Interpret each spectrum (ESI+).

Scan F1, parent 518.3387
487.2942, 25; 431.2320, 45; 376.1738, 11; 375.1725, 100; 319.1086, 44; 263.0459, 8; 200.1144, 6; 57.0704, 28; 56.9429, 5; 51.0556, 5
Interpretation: No annotation. RT 446 s.

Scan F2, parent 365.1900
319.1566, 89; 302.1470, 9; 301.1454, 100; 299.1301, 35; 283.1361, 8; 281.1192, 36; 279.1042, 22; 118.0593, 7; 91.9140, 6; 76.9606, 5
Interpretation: No confident match or formula. RT 451 s.

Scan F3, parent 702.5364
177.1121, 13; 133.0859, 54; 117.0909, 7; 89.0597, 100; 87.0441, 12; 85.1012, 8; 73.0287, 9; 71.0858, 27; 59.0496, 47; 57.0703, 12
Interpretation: Ion C35H76NO12+, likely [M+NH4]+ of C35H72O12; structure open. Class: Organooxygen compounds. RT 429 s.
Ranked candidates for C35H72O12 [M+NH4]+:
CCCCCCCCCCCCCOCCOCCOCCOCCOCCOCCOCCOCCOCCOCCOCCO: 30%
CC(C)CCCCCCCCCCOCCOCCOCCOCCOCCOCCOCCOCCOCCOCCOCCO: 8%
something else: 62%
Peak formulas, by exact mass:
57.0703 C4H9+
59.0496 C3H7O+
71.0858 C5H11+
73.0287 C3H5O2+
85.1012 C6H13+
87.0441 C4H7O2+
89.0597 C4H9O2+
117.0909 C6H13O2+
133.0859 C6H13O3+
177.1121 C8H17O4+

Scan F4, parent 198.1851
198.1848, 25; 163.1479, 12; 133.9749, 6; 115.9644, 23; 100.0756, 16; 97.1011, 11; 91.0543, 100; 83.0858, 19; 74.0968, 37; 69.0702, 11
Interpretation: Ion formula C12H24NO+; adduct and structure open. RT 491 s.
Peak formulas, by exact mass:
69.0702 C5H9+
74.0968 C4H12N+
83.0858 C6H11+
91.0543 C7H7+
97.1011 C7H13+
100.0756 C5H10NO+ (C7H14 lost)
163.1479 C12H19+ (H2O + NH3 lost)
198.1848 C12H24NO+ (precursor)

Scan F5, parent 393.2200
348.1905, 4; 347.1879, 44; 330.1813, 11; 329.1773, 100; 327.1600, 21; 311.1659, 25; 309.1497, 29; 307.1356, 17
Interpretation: No annotation. RT 494 s.

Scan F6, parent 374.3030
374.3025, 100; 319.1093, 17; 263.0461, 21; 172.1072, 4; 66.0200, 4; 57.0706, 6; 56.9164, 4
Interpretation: Not annotated. RT 452 s.

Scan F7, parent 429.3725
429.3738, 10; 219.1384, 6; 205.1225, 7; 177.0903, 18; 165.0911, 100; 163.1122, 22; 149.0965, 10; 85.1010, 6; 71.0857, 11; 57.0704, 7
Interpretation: Ion formula C29H49O2+; adduct and structure open. Class: Prenol lipids. RT 537 s.
Peak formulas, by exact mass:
57.0704 C4H9+
71.0857 C5H11+
85.1010 C6H13+
149.0965 C10H13O+
163.1122 C11H15O+
165.0911 C10H13O2+
177.0903 C11H13O2+
205.1225 C13H17O2+
219.1384 C14H19O2+
429.3738 C29H49O2+ (precursor)

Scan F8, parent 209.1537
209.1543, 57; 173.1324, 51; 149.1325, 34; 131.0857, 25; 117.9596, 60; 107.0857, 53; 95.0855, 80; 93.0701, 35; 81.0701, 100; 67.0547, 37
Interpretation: Ion formula C13H21O2+; adduct and structure open. RT 491 s.
Peak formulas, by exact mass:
67.0547 C5H7+
81.0701 C6H9+
93.0701 C7H9+
95.0855 C7H11+
107.0857 C8H11+
131.0857 C10H11+ (C3H10O2 lost)
149.1325 C11H17+ (C2H4O2 lost)
173.1324 C13H17+ (2 H2O lost)
209.1543 C13H21O2+ (precursor)

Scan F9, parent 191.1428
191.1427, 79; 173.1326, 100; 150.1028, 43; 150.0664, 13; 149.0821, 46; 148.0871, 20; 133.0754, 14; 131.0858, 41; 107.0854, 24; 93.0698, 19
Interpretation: Ion formula C13H19O+; adduct and structure open. RT 493 s.
Peak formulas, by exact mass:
93.0698 C7H9+ (C6H10O lost)
107.0854 C8H11+ (C5H8O lost)
131.0858 C10H11+ (C3H8O lost)
173.1326 C13H17+ (H2O lost)
191.1427 C13H19O+ (precursor)

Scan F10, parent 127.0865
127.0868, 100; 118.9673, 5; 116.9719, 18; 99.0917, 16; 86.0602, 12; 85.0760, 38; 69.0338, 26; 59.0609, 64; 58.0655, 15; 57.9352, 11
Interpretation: Ion C6H11N2O+, likely [M+H]+ of C6H10N2O; structure open. RT 516 s.
Ranked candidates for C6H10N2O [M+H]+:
2,4-dimethyl-4,5-dihydro-1H-pyrimidin-6-one, CC1=NC(C)CC(=O)N1: 45%
2-methyl-1,4,5,6-tetrahydro-1,3-diazepin-7-one, CC1=NCCCC(=O)N1: 6%
something else: 49%
Peak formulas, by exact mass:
58.0655 C3H8N+ (C3H3NO lost)
59.0609 C2H7N2+ (C4H4O lost)
69.0338 C4H5O+ (C2H6N2 lost)
85.0760 C4H9N2+ (C2H2O lost)
86.0602 C4H8NO+ (C2H3N lost)
99.0917 C5H11N2+ (CO lost)
127.0868 C6H11N2O+ (precursor)

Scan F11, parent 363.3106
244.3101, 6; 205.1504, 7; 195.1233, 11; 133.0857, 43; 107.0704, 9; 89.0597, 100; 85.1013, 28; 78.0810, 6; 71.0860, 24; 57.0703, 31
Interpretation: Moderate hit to 3,6,9,12-Tetraoxatetracosan-1-ol, CCCCCCCCCCCCOCCOCCOCCOCCO; C20H42O5 as [M+H]+. The formula is firmer than the structure. Branching and double-bond position are not determined by this spectrum. RT 429 s.
Peak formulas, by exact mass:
57.0703 C4H9+
71.0860 C5H11+
85.1013 C6H13+
107.0704 C4H11O3+
195.1233 C8H19O5+

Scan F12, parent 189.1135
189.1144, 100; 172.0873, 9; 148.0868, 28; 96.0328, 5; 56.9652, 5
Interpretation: Ion formula C10H13N4+; adduct and structure open. RT 432 s.
Peak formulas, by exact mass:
148.0868 C8H10N3+ (C2H3N lost)
172.0873 C10H10N3+ (NH3 lost)
189.1144 C10H13N4+ (precursor)

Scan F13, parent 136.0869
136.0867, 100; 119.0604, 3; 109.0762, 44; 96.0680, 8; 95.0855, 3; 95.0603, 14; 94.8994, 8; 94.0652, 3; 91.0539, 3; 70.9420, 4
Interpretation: Ion formula C7H10N3+; adduct and structure open. RT 472 s.
Peak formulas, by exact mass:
94.0652 C6H8N+ (CH2N2 lost)
95.0603 C5H7N2+ (C2H3N lost)
109.0762 C6H9N2+ (HCN lost)
119.0604 C7H7N2+ (NH3 lost)
136.0867 C7H10N3+ (precursor)

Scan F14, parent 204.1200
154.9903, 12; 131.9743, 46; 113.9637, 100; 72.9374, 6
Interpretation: No annotation. RT 541 s.

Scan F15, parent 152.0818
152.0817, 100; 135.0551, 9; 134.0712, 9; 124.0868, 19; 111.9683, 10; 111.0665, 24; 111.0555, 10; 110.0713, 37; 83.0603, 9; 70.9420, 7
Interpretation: Ion formula C7H10N3O+; adduct and structure open. RT 532 s.
Ranked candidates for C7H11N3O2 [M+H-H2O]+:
3-amino-4-(1H-imidazol-5-yl)butanoic acid, NC(CC(=O)O)Cc1cnc[nH]1: 30%
1-Methyl-L-histidine, Cn1cnc(CC(N)C(=O)O)c1: 4%
something else: 66%
Peak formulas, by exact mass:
83.0603 C4H7N2+ (C3H3NO lost)
110.0713 C5H8N3+ (C2H2O lost)
111.0555 C5H7N2O+ (C2H3N lost)
124.0868 C6H10N3+ (CO lost)
134.0712 C7H8N3+ (H2O lost)
135.0551 C7H7N2O+ (NH3 lost)
152.0817 C7H10N3O+ (precursor)

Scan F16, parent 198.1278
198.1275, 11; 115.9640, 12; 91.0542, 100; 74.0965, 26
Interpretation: Ion formula C14H16N+; adduct and structure open. Class: Benzene and substituted derivatives. RT 512 s.
Peak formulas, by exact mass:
91.0542 C7H7+
198.1275 C14H16N+ (precursor)

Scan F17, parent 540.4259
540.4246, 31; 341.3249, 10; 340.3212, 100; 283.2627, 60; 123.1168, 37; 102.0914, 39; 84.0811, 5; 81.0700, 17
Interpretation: Ion formula C31H58NO6+; adduct and structure open. Class: Fatty Acyls. RT 440 s.
Peak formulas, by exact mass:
81.0700 C6H9+
84.0811 C5H10N+
102.0914 C5H12NO+
123.1168 C9H15+
283.2627 C18H35O2+
340.3212 C21H42NO2+
540.4246 C31H58NO6+ (precursor)

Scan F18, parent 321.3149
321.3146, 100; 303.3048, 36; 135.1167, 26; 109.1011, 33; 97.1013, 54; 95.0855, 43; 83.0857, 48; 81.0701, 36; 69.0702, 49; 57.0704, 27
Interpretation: Ion formula C22H41O+; adduct and structure open. Class: Fatty Acyls. RT 494 s.
Peak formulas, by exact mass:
57.0704 C4H9+
69.0702 C5H9+
81.0701 C6H9+
83.0857 C6H11+
95.0855 C7H11+
97.1013 C7H13+
109.1011 C8H13+
135.1167 C10H15+
303.3048 C22H39+ (H2O lost)
321.3146 C22H41O+ (precursor)

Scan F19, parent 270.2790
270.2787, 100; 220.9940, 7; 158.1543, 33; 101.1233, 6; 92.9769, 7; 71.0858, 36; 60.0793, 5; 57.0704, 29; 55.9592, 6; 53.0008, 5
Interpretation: Ion C17H36NO+, likely [M+H]+ of C17H35NO; structure open. RT 470 s.
Ranked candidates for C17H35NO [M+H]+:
N,N-bis(2-ethylhexyl)formamide, CCCCC(CC)CN(C=O)CC(CC)CCCC: 28%
N,N-dioctylformamide, CCCCCCCCN(C=O)CCCCCCCC: 6%
N-octylnonanamide, CCCCCCCCNC(=O)CCCCCCCC: 4%
something else: 62%
Peak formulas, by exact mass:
57.0704 C4H9+
71.0858 C5H11+
158.1543 C9H20NO+
270.2787 C17H36NO+ (precursor)

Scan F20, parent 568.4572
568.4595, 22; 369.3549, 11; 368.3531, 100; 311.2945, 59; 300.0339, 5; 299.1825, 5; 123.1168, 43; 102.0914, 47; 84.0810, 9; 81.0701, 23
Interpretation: Ion C33H62NO6+, likely [M+H]+ of C33H61NO6; structure open. Class: Fatty Acyls. RT 483 s.
Ranked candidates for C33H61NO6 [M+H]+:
CCCCCCCCCCCCCCCCCC(=O)OCCN1C(C)(C)CC(OC(=O)CCC(=O)O)CC1(C)C (in silico): 22%
something else: 78%
Peak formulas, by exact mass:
81.0701 C6H9+
84.0810 C5H10N+
102.0914 C5H12NO+
123.1168 C9H15+
311.2945 C20H39O2+
368.3531 C23H46NO2+
568.4595 C33H62NO6+ (precursor)

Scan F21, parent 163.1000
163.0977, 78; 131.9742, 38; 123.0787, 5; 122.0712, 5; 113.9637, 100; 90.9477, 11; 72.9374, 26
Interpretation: No confident match or formula. RT 540 s.

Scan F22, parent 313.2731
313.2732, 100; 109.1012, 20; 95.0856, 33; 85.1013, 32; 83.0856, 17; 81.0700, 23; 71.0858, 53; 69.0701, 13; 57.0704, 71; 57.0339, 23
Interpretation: Ion formula C19H37O3+; adduct and structure open. Class: Glycerolipids. RT 459 s.
Peak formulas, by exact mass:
57.0339 C3H5O+
57.0704 C4H9+
69.0701 C5H9+
71.0858 C5H11+
81.0700 C6H9+
83.0856 C6H11+
85.1013 C6H13+
95.0856 C7H11+
109.1012 C8H13+
313.2732 C19H37O3+ (precursor)

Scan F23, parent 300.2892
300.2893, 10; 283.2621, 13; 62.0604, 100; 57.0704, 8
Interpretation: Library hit: Palmitoylethanolamide; C18H37NO2; [M+H]+; CCCCCCCCCCCCCCCC(=O)NCCO. Chain, branch and double-bond positions are not determined. Belongs to Organic acids and derivatives > Carboximidic acids and derivatives. RT 436 s.
Peak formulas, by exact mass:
57.0704 C4H9+
62.0604 C2H8NO+
283.2621 C18H35O2+ (NH3 lost)
300.2893 C18H38NO2+ (precursor)

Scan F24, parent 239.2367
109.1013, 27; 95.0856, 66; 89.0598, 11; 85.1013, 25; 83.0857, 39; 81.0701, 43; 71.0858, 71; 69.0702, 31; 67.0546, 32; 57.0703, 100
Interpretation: Ion formula C16H31O+; adduct and structure open. Class: Fatty Acyls. RT 465 s.
Peak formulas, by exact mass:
57.0703 C4H9+
67.0546 C5H7+
69.0702 C5H9+
71.0858 C5H11+
81.0701 C6H9+
83.0857 C6H11+
85.1013 C6H13+
95.0856 C7H11+
109.1013 C8H13+

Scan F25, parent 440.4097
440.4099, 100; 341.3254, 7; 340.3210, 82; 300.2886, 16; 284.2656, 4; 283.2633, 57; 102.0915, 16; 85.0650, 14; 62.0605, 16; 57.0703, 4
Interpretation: Ion C27H54NO3+, likely [M+H]+ of C27H53NO3; structure open. Class: Fatty Acyls. RT 432 s.
Ranked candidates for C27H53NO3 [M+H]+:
CCCCCCCCCCCCCCCC(=O)OCCN1C(C)(C)CC(O)CC1(C)C (in silico): 20%
something else: 80%
Peak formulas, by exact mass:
57.0703 C4H9+
62.0605 C2H8NO+
85.0650 C5H9O+
102.0915 C5H12NO+
283.2633 C18H35O2+
300.2886 C18H38NO2+
340.3210 C21H42NO2+
440.4099 C27H54NO3+ (precursor)

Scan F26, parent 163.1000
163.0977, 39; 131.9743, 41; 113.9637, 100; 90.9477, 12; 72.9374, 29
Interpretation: No annotation. RT 467 s.

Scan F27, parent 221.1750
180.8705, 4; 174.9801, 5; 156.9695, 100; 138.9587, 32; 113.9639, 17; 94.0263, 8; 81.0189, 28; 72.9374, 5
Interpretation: No annotation. RT 492 s.

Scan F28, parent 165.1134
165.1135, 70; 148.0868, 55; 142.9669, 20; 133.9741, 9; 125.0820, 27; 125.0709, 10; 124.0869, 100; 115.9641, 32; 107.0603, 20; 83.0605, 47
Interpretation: Ion formula C8H13N4+; adduct and structure open. RT 506 s.
Peak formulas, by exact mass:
83.0605 C4H7N2+ (C4H6N2 lost)
107.0603 C6H7N2+ (C2H6N2 lost)
124.0869 C6H10N3+ (C2H3N lost)
125.0820 C5H9N4+ (C3H4 lost)
148.0868 C8H10N3+ (NH3 lost)
165.1135 C8H13N4+ (precursor)

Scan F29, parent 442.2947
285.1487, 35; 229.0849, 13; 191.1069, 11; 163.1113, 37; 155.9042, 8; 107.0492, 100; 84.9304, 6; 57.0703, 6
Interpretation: Ion C27H40NO4+, likely [M+NH4]+ of C27H36O4; structure open. Class: Benzene and substituted derivatives. RT 490 s.
Peak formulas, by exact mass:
57.0703 C4H9+
107.0492 C7H7O+
163.1113 C11H15O+
191.1069 C12H15O2+
229.0849 C14H13O3+
285.1487 C18H21O3+

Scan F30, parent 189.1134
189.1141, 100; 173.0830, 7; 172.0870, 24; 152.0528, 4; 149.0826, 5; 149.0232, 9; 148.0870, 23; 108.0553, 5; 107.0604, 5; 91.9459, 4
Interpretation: Ion formula C10H13N4+; adduct and structure open. RT 468 s.
Peak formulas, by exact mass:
107.0604 C6H7N2+ (C4H6N2 lost)
108.0553 C5H6N3+ (C5H7N lost)
148.0870 C8H10N3+ (C2H3N lost)
149.0826 C7H9N4+ (C3H4 lost)
172.0870 C10H10N3+ (NH3 lost)
173.0830 C9H9N4+ (CH4 lost)
189.1141 C10H13N4+ (precursor)

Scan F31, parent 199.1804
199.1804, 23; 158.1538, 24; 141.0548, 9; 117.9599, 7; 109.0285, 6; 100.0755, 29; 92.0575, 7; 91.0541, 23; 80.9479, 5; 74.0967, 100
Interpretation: Ion C11H23N2O+, likely [M+H]+ of C11H22N2O; structure open. Class: Organic carbonic acids and derivatives. RT 487 s.
Ranked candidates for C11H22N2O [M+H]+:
3-cyclohexyl-1,1-diethylurea, CCN(CC)C(=O)NC1CCCCC1: 38%
something else: 62%
Peak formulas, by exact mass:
74.0967 C4H12N+
91.0541 C7H7+
100.0755 C5H10NO+ (C6H13N lost)
158.1538 C9H20NO+ (C2H3N lost)
199.1804 C11H23N2O+ (precursor)

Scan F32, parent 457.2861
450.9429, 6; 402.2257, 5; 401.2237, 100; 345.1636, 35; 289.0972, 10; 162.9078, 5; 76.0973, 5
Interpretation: Unassigned. RT 517 s.

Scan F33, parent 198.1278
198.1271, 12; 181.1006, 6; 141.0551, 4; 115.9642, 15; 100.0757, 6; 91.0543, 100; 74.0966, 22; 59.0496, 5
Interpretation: Ion formula C14H16N+; adduct and structure open. Class: Benzene and substituted derivatives. RT 482 s.
Peak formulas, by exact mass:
91.0543 C7H7+
181.1006 C14H13+ (NH3 lost)
198.1271 C14H16N+ (precursor)

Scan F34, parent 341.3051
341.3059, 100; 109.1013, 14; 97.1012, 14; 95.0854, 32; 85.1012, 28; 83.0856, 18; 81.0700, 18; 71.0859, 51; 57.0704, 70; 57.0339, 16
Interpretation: Ion formula C21H41O3+; adduct and structure open. Class: Glycerolipids. RT 501 s.
Peak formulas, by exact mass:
57.0339 C3H5O+
57.0704 C4H9+
71.0859 C5H11+
81.0700 C6H9+
83.0856 C6H11+
85.1012 C6H13+
95.0854 C7H11+
97.1012 C7H13+
109.1013 C8H13+
341.3059 C21H41O3+ (precursor)

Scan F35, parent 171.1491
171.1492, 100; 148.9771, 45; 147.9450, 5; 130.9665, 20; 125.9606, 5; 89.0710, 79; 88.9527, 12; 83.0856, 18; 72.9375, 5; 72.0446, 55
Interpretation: Ion formula C9H19N2O+; adduct and structure open. RT 437 s.
Ranked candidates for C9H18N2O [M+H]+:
3-Cyclohexyl-1,1-dimethylurea, CN(C)C(=O)NC1CCCCC1: 38%
something else: 62%
Peak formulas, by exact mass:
72.0446 C3H6NO+ (C6H13N lost)
83.0856 C6H11+ (C3H8N2O lost)
89.0710 C3H9N2O+ (C6H10 lost)
171.1492 C9H19N2O+ (precursor)

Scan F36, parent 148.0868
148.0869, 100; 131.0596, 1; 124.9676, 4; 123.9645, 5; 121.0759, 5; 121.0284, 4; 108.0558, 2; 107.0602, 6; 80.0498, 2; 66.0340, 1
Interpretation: Ion formula C8H10N3+; adduct and structure open. RT 514 s.
Peak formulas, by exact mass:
66.0340 C4H4N+ (C4H6N2 lost)
80.0498 C5H6N+ (C3H4N2 lost)
107.0602 C6H7N2+ (C2H3N lost)
108.0558 C5H6N3+ (C3H4 lost)
121.0759 C7H9N2+ (HCN lost)
131.0596 C8H7N2+ (NH3 lost)
148.0869 C8H10N3+ (precursor)

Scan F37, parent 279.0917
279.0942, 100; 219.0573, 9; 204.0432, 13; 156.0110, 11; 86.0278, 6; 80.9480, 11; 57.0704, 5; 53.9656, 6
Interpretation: Unknown. RT 495 s.

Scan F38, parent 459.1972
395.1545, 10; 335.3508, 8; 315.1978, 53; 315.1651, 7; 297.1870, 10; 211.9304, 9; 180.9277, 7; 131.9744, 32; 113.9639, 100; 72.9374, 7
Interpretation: Unassigned. RT 441 s.

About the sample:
Organism: Homo sapiens
Instrument: Q Exactive
This injection: material: saliva; extract: 80% methanol; time: 10:00 h
Dataset: SEED - Saliva Dataset
Keywords: saliva, human, SEED
